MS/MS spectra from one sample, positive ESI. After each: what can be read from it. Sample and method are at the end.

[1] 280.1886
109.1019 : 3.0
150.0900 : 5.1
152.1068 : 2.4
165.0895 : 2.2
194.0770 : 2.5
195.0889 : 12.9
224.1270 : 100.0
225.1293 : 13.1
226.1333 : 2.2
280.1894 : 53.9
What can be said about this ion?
C16H26NO3+; most likely C16H25NO3 as [M+H]+. No structure assigned. Retention time: 519 s.
Peak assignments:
m/z 280.1894 C16H26NO3+ (precursor)
m/z 224.1270 C12H18NO3+ (C4H8 lost)
m/z 195.0889 C10H13NO3+•

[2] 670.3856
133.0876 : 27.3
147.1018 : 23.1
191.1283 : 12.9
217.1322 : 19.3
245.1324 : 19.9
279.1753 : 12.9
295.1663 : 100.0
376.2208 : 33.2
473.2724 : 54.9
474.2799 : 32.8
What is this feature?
C35H52N5O8+; most likely C35H51N5O8 as [M+H]+. No structure assigned. Class: Polypeptides. Retention time: 461 s.
Peak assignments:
m/z 295.1663 C15H23N2O4+
m/z 279.1753 C20H23O+
m/z 245.1324 C19H17+
m/z 217.1322 C11H15N5+•
m/z 147.1018 C7H15O3+

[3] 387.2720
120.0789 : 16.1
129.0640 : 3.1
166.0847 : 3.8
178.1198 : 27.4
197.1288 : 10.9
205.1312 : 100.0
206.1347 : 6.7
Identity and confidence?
The ion is C20H36N4NaO2+. Retention time: 365 s.
Peak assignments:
m/z 205.1312 C10H18N2NaO+
m/z 197.1288 C10H17N2O2+
m/z 178.1198 C9H17NNaO+
m/z 120.0789 C6H11NNa+

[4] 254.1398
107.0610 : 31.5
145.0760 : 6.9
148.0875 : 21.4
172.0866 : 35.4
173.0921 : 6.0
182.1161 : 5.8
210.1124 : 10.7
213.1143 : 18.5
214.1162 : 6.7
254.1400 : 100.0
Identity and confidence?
The ion is C14H16N5+. Retention time: 785 s.
Peak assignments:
m/z 254.1400 C14H16N5+ (precursor)
m/z 213.1143 C12H13N4+ (C2H3N lost)
m/z 172.0866 C10H10N3+ (C4H6N2 lost)
m/z 148.0875 C8H10N3+
m/z 145.0760 C9H9N2+
m/z 107.0610 C6H7N2+

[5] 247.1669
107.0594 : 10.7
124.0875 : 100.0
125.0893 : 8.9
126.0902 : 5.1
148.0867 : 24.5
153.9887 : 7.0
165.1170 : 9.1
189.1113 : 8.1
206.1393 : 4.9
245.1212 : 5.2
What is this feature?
The ion is C12H19N6+. This ion alone may not settle the call. Retention time: 788 s.
Peak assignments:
m/z 206.1393 C10H16N5+ (C2H3N lost)
m/z 148.0867 C8H10N3+ (C4H9N3 lost)
m/z 124.0875 C6H10N3+
m/z 107.0594 C6H7N2+

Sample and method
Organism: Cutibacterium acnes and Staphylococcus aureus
Instrument: maXis
Method: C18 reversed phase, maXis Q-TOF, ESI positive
Setting: anaerobic
Strain: KPA171202 and JE2
Medium: BHI with XAD16
Treatment: coculture
Extract: methanol-water (4:1)
Material: culture XAD16 extract
Project: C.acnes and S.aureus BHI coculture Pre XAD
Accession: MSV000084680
